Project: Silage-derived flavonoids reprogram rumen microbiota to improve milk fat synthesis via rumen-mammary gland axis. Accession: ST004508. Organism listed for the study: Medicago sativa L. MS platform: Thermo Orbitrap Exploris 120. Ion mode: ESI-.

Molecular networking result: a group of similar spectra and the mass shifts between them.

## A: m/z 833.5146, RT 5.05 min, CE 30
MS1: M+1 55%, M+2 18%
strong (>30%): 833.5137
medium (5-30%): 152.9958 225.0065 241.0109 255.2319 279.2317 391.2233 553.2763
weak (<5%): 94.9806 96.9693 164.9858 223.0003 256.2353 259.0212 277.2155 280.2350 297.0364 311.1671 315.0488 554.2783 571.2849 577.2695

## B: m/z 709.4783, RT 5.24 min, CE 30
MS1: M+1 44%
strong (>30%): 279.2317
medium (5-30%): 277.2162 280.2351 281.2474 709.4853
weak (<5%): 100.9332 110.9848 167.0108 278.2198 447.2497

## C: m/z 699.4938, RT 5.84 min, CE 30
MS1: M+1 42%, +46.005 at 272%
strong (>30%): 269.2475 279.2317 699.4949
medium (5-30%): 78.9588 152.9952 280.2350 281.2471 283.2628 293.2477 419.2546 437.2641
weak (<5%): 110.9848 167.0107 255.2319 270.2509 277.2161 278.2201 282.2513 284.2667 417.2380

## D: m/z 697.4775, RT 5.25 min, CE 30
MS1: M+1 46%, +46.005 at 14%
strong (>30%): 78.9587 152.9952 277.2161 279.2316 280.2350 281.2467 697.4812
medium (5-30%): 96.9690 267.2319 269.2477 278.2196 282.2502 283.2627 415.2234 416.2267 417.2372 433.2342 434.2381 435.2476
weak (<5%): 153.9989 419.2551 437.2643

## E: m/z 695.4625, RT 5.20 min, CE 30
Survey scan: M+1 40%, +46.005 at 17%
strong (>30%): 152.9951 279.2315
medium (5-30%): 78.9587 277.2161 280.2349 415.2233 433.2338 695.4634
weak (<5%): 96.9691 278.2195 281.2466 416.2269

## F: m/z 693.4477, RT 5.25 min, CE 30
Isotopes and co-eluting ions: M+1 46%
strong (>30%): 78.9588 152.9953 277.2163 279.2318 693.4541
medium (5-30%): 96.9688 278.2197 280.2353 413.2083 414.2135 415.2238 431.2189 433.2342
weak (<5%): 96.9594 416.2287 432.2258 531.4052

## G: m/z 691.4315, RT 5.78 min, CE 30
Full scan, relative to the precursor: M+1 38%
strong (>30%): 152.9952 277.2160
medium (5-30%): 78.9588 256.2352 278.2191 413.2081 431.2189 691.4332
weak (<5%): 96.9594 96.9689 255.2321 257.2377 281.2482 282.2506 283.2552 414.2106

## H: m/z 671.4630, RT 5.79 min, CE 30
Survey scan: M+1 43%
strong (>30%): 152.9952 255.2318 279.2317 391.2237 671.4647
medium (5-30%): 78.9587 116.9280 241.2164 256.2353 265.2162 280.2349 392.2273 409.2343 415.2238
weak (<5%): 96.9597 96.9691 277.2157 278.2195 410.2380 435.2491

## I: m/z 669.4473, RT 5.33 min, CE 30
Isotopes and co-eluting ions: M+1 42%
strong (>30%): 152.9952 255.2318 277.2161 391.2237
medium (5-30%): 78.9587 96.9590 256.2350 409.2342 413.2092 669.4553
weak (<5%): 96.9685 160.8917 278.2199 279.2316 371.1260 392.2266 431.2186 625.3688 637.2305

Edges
E = F +H2 (2.0148)
D = E +H2 (2.0151)
E = H +C2 (23.9995)
B = E +CH2 (14.0158)
F = I +C2 (24.0004)
F = G +H2 (2.0162)
C = D +H2 (2.0163)
A = H +C6H10O5 (162.0516)

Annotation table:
E: phosphatidic acid; PA 18:2_18:2; C39H69O8P; [M-H]-.
F: Main product ions: 279.2318 C18H31O2-, 277.2163 C18H29O2-, 152.9953 C3H6O5P-, 78.9588 O3P-. Fragments are those of a phosphatidic acid. Mass fits PA 18:2_18:3, C39H67O8P, as [M-H]-.
D: Peaks explained: 281.2467 C18H33O2-, 279.2316 C18H31O2-, 277.2161 C18H29O2-, 152.9952 C3H6O5P-. Head-group and chain ions give phosphatidic acid: PA 18:1_18:2, C39H71O8P, [M-H]-.
H: Level 3: PA 16:0_18:2 | C37H69O8P | [M-H]-.
B: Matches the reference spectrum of *OCC(COP(=O)(O)OC)O* with * = 2 chains, 36:4 in total: C40H71O8P, ion [M-H]-. Only the total of carbons and double bonds is known.
I: Fragments are those of a phosphatidic acid. Mass fits PA 16:0_18:3, C37H67O8P, as [M-H]-.
G: Head-group and chain ions give phosphatidic acid: PA 18:3_18:3, C39H65O8P, [M-H]-.
C: C39H72O8P-; most likely C39H73O8P as [M-H]-. No structure assigned. Likely class: Glycerophospholipids.
A: phosphatidylinositol; PI 16:0_18:2; C43H79O13P; [M-H]-.
